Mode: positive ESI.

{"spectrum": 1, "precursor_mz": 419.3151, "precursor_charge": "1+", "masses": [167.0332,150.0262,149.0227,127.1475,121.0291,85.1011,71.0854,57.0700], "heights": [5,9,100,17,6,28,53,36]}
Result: Level 2: Diisononyl phthalate | C26H42O4 | [M+H]+ | CC(C)CCCCCCOC(=O)c1ccccc1C(=O)OCCCCCCC(C)C No standard was run, so an isomer is possible. Compound class: Benzenoids > Benzene and substituted derivatives. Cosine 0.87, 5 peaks. Observed at 26.8 min.
Peaks:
  57.0700: C4H9+
  71.0854: C5H11+
  85.1011: C6H13+
  121.0291: C7H5O2+
  149.0227: C8H5O3+

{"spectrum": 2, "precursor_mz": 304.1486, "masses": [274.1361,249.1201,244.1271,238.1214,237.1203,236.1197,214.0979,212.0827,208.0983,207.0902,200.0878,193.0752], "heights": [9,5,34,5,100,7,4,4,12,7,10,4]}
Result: Not annotated. Observed at 27.0 min.

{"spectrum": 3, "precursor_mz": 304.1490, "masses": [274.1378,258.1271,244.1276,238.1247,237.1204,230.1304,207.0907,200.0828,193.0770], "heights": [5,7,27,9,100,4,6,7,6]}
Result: No annotation. Observed at 27.1 min.

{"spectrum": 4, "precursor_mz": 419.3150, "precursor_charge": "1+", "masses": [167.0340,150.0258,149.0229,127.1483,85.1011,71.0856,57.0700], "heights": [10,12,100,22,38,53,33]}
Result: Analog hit: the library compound | CC(CC(=O)OCC=CCO)C1CCC2C3CCC4CC(O)CCC4(C)C3CCC12C | [M+H]+ | delta -14.0157 | -CH2. So [M+H]+ of C26H42O4. Likely change: one CH2 fewer (demethylated form or lower homolog). Treat the relationship as a lead only. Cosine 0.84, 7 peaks. Observed at 26.9 min.
Peaks:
  57.0700: C4H9+
  71.0856: C5H11+
  85.1011: C6H13+
  127.1483: C9H19+
  149.0229: C8H5O3+
  167.0340: C8H7O4+

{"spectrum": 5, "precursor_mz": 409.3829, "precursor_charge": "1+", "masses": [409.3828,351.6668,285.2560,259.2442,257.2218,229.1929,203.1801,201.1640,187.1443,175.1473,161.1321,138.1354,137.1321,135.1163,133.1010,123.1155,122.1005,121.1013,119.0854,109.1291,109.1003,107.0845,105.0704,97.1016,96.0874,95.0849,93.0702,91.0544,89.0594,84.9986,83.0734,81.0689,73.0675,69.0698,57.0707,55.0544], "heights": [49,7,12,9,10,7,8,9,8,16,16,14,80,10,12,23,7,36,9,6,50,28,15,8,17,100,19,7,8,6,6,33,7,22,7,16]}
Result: Composition C30H49+; not identified further. Observed at 27.2 min.
Peaks:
  55.0544: C4H7+
  57.0707: C4H9+
  69.0698: C5H9+
  81.0689: C6H9+
  91.0544: C7H7+
  93.0702: C7H9+
  95.0849: C7H11+
  97.1016: C7H13+
  105.0704: C8H9+
  107.0845: C8H11+
  109.1003: C8H13+
  119.0854: C9H11+
  121.1013: C9H13+
  133.1010: C10H13+
  135.1163: C10H15+
  137.1321: C10H17+
  161.1321: C12H17+
  175.1473: C13H19+
  201.1640: C15H21+
  203.1801: C15H23+
  285.2560: C21H33+
  409.3828: precursor

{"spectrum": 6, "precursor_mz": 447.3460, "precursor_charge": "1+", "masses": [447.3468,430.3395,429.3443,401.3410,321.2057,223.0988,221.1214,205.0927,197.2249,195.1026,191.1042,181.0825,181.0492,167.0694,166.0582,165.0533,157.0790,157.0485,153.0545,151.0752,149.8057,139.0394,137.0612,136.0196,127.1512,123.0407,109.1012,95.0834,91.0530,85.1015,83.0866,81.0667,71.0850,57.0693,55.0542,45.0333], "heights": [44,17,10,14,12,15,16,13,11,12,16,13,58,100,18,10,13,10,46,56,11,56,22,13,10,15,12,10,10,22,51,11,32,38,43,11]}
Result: Composition C28H47O4+; not identified further. Observed at 26.7 min.
Peaks:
  45.0333: C2H5O+
  55.0542: C4H7+
  57.0693: C4H9+
  71.0850: C5H11+
  85.1015: C6H13+
  109.1012: C8H13+
  139.0394: C7H7O3+
  151.0752: C9H11O2+
  153.0545: C8H9O3+
  157.0485: C7H9O4+
  167.0694: C9H11O3+
  181.0492: C9H9O4+
  321.2057: C19H29O4+
  401.3410: C27H45O2+ (loss of CH2O2)
  447.3468: precursor

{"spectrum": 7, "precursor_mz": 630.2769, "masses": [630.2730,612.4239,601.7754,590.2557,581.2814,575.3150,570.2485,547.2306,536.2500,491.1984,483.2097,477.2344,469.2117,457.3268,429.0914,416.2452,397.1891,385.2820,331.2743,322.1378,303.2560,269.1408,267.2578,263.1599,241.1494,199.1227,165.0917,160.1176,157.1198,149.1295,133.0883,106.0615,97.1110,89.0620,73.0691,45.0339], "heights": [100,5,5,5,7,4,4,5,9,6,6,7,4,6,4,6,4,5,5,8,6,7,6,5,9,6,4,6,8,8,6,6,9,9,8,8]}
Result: Unassigned. Observed at 27.0 min.

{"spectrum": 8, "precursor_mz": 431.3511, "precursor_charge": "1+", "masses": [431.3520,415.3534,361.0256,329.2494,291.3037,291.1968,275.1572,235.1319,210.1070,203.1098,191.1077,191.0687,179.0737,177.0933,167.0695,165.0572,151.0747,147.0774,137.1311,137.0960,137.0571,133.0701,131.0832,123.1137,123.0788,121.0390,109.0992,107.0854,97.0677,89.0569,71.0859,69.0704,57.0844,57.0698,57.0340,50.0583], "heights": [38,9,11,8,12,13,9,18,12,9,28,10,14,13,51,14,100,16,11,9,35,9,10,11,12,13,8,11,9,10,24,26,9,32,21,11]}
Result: Composition C28H47O3+; not identified further. Observed at 26.9 min.
Peaks:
  57.0340: C3H5O+
  57.0698: C4H9+
  69.0704: C5H9+
  71.0859: C5H11+
  107.0854: C8H11+
  137.0960: C9H13O+
  151.0747: C9H11O2+
  167.0695: C9H11O3+
  235.1319: C14H19O3+
  291.3037: C21H39+
  431.3520: precursor

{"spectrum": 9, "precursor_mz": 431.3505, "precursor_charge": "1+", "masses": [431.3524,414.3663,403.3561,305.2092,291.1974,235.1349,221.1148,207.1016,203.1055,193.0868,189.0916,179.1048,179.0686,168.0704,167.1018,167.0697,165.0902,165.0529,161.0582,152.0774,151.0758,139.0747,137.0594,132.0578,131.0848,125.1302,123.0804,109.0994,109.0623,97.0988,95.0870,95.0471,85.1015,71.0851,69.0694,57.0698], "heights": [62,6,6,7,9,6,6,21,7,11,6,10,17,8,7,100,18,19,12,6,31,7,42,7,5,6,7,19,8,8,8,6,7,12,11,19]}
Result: Composition C28H47O3+; not identified further. Observed at 27.0 min.
Peaks:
  57.0698: C4H9+
  69.0694: C5H9+
  71.0851: C5H11+
  85.1015: C6H13+
  123.0804: C8H11O+
  131.0848: C10H11+
  137.0594: C8H9O2+
  139.0747: C8H11O2+
  151.0758: C9H11O2+
  165.0902: C10H13O2+
  167.0697: C9H11O3+
  189.0916: C12H13O2+
  203.1055: C13H15O2+
  207.1016: C12H15O3+
  305.2092: C19H29O3+
  403.3561: C27H47O2+ (loss of CO)
  431.3524: precursor

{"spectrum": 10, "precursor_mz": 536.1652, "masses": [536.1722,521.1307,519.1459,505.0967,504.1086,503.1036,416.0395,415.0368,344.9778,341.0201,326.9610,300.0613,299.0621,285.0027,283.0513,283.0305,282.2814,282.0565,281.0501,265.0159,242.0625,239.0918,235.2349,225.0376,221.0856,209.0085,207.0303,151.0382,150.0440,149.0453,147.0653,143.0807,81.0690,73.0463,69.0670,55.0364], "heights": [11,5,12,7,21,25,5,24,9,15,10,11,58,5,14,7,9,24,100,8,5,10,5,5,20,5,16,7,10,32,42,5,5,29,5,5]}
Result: No confident match or formula. Observed at 26.9 min.

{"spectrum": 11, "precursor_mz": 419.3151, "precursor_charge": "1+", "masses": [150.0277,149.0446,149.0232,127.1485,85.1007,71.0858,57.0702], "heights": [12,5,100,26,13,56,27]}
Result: Formula C26H42O4, ion [M+H]+. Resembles Diisononyl phthalate (CC(C)CCCCCCOC(=O)c1ccccc1C(=O)OCCCCCCC(C)C) but not peak for peak; possibly an isomer. Could also be Maxacalcitol (C=C1C(=CC=C2CCCC3(C)C2CCC3C(C)OCCC(C)(C)O)CC(O)CC1O). (Benzene and substituted derivatives). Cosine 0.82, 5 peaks. Observed at 27.1 min.
Peaks:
  57.0702: C4H9+
  71.0858: C5H11+
  85.1007: C6H13+
  149.0232: C8H5O3+

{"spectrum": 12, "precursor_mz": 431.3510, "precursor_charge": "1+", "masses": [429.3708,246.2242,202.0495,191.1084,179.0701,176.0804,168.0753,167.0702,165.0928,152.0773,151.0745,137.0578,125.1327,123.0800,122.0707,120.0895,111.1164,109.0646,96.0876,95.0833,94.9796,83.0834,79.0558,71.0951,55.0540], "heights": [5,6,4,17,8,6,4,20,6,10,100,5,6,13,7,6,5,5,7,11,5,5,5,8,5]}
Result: Composition C28H47O3+; not identified further. Observed at 26.8 min.
Peaks:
  55.0540: C4H7+
  109.0646: C7H9O+
  111.1164: C8H15+
  123.0800: C8H11O+
  125.1327: C9H17+
  151.0745: C9H11O2+
  167.0702: C9H11O3+
  179.0701: C10H11O3+

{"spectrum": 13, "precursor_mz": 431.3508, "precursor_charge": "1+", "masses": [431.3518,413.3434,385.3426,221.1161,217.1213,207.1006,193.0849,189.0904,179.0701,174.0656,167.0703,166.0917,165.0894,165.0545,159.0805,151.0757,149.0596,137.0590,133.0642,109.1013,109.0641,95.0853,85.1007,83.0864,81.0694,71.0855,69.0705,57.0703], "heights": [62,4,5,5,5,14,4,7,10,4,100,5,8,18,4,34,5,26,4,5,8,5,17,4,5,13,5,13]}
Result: Tentative composition C28H47O3+. Observed at 27.2 min.
Peaks:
  57.0703: C4H9+
  69.0705: C5H9+
  71.0855: C5H11+
  81.0694: C6H9+
  85.1007: C6H13+
  95.0853: C7H11+
  109.0641: C7H9O+
  109.1013: C8H13+
  133.0642: C9H9O+
  137.0590: C8H9O2+
  149.0596: C9H9O2+
  151.0757: C9H11O2+
  159.0805: C11H11O+
  165.0545: C9H9O3+
  167.0703: C9H11O3+
  179.0701: C10H11O3+
  189.0904: C12H13O2+
  193.0849: C11H13O3+
  207.1006: C12H15O3+
  217.1213: C14H17O2+
  221.1161: C13H17O3+
  431.3518: precursor

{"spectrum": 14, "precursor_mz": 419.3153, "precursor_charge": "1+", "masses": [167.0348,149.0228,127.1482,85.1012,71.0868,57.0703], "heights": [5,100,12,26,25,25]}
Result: Formula C26H42O4, ion [M+H]+. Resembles Diisononyl phthalate (C(CCCOC(=O)c1ccccc1C(=O)OCCCCCCC(C)C)CCC(C)C) but not peak for peak; possibly an isomer. Could also be Maxacalcitol (C=C1C(=CC=C2CCCC3(C)C2CCC3C(C)OCCC(C)(C)O)CC(O)CC1O). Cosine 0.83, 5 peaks. Observed at 27.1 min.
Peaks:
  57.0703: C4H9+
  85.1012: C6H13+
  149.0228: C8H5O3+

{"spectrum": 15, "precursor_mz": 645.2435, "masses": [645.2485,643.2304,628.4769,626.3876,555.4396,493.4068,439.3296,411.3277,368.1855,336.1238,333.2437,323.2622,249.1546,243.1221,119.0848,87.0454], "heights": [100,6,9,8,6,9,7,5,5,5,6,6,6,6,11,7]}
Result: Unknown. Observed at 27.1 min.

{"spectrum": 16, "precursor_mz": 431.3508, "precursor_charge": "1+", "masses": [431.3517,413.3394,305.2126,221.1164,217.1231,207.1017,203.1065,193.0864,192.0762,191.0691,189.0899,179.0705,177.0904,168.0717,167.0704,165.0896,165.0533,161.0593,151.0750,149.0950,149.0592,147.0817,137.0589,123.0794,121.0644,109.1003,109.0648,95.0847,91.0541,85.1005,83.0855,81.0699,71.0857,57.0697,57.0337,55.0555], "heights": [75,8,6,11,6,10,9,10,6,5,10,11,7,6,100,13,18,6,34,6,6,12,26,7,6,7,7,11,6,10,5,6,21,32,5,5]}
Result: Tentative composition C28H47O3+. Observed at 27.2 min.
Peaks:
  57.0337: C3H5O+
  57.0697: C4H9+
  71.0857: C5H11+
  81.0699: C6H9+
  83.0855: C6H11+
  85.1005: C6H13+
  91.0541: C7H7+
  95.0847: C7H11+
  109.0648: C7H9O+
  109.1003: C8H13+
  121.0644: C8H9O+
  123.0794: C8H11O+
  137.0589: C8H9O2+
  149.0592: C9H9O2+
  149.0950: C10H13O+
  151.0750: C9H11O2+
  161.0593: C10H9O2+
  167.0704: C9H11O3+
  177.0904: C11H13O2+
  179.0705: C10H11O3+
  189.0899: C12H13O2+
  191.0691: C11H11O3+
  193.0864: C11H13O3+
  203.1065: C13H15O2+
  207.1017: C12H15O3+
  221.1164: C13H17O3+
  413.3394: C28H45O2+ (loss of H2O)
  431.3517: precursor

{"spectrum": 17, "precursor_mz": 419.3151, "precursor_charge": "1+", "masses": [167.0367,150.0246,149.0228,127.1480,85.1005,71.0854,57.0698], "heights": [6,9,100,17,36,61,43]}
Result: Level 2: Diisononyl phthalate | C26H42O4 | [M+H]+ | CC(C)CCCCCCOC(=O)c1ccccc1C(=O)OCCCCCCC(C)C Alternative with the same formula: Maxacalcitol (C=C1C(=CC=C2CCCC3(C)C2CCC3C(C)OCCC(C)(C)O)CC(O)CC1O). Class: Benzene and substituted derivatives. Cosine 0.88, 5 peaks. Observed at 26.8 min.
Peaks:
  57.0698: C4H9+
  71.0854: C5H11+
  85.1005: C6H13+
  149.0228: C8H5O3+

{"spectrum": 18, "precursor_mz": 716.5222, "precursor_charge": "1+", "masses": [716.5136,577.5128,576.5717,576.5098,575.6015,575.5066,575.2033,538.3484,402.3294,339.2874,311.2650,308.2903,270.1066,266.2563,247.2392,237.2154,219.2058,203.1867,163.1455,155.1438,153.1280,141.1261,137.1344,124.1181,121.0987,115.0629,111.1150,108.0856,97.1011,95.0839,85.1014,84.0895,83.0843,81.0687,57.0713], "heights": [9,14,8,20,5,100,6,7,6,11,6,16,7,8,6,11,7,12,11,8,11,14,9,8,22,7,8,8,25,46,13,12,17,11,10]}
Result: Fragments are those of a phosphatidylethanolamine. Mass fits PE 34:2, C39H74NO8P, as [M+H]+. Only the total of carbons and double bonds is known. Observed at 27.1 min.
Peaks:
  85.1014: C6H13+
  97.1011: C7H13+
  153.1280: C10H17O+
  339.2874: C21H39O3+
  538.3484: C26H53NO8P+
  576.5717: C38H74NO2+
  716.5136: precursor

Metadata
Instrument: Bruker Daltonics maXis series
Preparation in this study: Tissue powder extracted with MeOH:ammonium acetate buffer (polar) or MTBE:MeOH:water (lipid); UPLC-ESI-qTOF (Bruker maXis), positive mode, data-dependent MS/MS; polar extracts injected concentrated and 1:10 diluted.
Run type: pooled QC
Method: concentrated injection, positive mode
Title: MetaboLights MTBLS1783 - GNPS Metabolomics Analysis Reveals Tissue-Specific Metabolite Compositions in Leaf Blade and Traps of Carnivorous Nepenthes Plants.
